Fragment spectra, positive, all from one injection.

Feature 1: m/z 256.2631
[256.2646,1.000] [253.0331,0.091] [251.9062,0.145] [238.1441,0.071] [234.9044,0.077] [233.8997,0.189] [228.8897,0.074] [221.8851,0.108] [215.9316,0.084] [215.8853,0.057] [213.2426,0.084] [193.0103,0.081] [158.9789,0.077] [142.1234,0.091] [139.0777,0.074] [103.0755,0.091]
No confident match or formula. RT = 7.1 min

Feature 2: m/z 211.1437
[211.1425,1.000] [C11H19N2O2+ (precursor)] [193.1600,0.035] [183.1527,0.057] [168.1757,0.055] [140.1412,0.057] [136.1221,0.037] [123.0906,0.082] [C7H11N2+ (C4H8O2 lost)] [114.0915,0.041] [C6H12NO+ (C5H7NO lost)] [109.0980,0.029] [98.0598,0.088] [C5H8NO+] [86.0965,0.225] [C5H12N+]
Ion C11H19N2O2+, likely [M+H]+ of C11H18N2O2; structure open. Likely class: Carboxylic acids and derivatives. Confidence 0.95. RT = 7.8 min.
Structure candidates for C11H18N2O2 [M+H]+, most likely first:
- 0.37 Cyclo(proline-leucine), CC(C)CC1NC(=O)C2CCCN2C1=O
- 0.07 CCCCC1NC(=O)C2CCCN2C1=O
- 0.56 none of these

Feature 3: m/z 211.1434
[211.1434,1.000] [C11H19N2O2+ (precursor)] [189.0813,0.065] [184.1522,0.030] [183.1514,0.054] [131.0015,0.028] [114.0915,0.026] [C6H12NO+ (C5H7NO lost)] [103.0071,0.050] [98.0590,0.129] [C5H8NO+] [86.0956,0.178] [C5H12N+]
Ion C11H19N2O2+, likely [M+H]+ of C11H18N2O2; structure open. Confidence 0.96. RT = 6.1 min.
Structure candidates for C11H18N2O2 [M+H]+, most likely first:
- 0.34 Cyclo(proline-leucine), CC(C)CC1NC(=O)C2CCCN2C1=O
- 0.04 CCCCC1NC(=O)C2CCCN2C1=O
- 0.62 none of these

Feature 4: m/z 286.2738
[286.2740,1.000] [C17H36NO2+ (precursor)] [270.2657,0.012] [269.2661,0.024] [268.2628,0.138] [C17H34NO+ (H2O lost)] [257.2741,0.013] [256.2630,0.265] [C16H34NO+ (CH2O lost)] [251.2621,0.007] [251.2334,0.009] [250.2483,0.017] [241.2758,0.014] [240.2655,0.038] [C16H34N+ (CH2O2 lost)] [226.2565,0.025] [224.1232,0.008] [206.0818,0.007] [111.0823,0.007] [109.0993,0.007] [97.0990,0.008] [95.0840,0.032] [C7H11+] [90.0552,0.008] [85.1003,0.016] [C6H13+] [83.0776,0.008] [81.0684,0.017] [C6H9+]
Ion C17H36NO2+, likely [M+H]+ of C17H35NO2; structure open. Confidence 0.84. RT = 4.0 min.
Structure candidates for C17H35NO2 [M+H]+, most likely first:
- 0.15 3-dehydro-15-methylhexadecasphinganine, CC(C)CCCCCCCCCCCC(=O)C(N)CO
- 0.07 2-amino-1-hydroxyheptadecan-3-one, CCCCCCCCCCCCCCC(=O)C(N)CO
- 0.78 none of these

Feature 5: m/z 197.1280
[197.1261,1.000] [C10H17N2O2+ (precursor)] [163.1451,0.080] [157.1033,0.111] [98.0588,0.324] [C5H8NO+ (C5H9NO lost)] [86.9452,0.057]
Ion C10H17N2O2+, likely [M+H]+ of C10H16N2O2; structure open. Confidence 0.91. RT = 7.3 min.
Structure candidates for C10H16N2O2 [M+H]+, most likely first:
- 0.12 Akodionine, CC(C)C1NC(=O)N2C(=O)CCCC12
- 0.88 none of these

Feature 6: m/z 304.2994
[304.3004,1.000] [C21H38N+ (precursor)] [302.3024,0.078] [258.1457,0.074] [215.1554,0.107] [212.2353,0.748] [C14H30N+ (C7H8 lost)] [118.9674,0.095] [91.0533,0.517] [C7H7+] [80.9691,0.186]
Composition C21H38N+; not identified further. Confidence 1.00. RT = 9.9 min

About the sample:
Species named by the depositors: Homo sapiens
Acquired on: maXis
Method: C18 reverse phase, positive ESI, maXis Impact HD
Extract: SPE, 100% methanol elution
Material: culture supernatant
Setting: anaerobic
Strain: Clostridiales bacterium 4 1 37FAA
Medium: reinforced clostridial medium
Dataset: HMP cultures full set
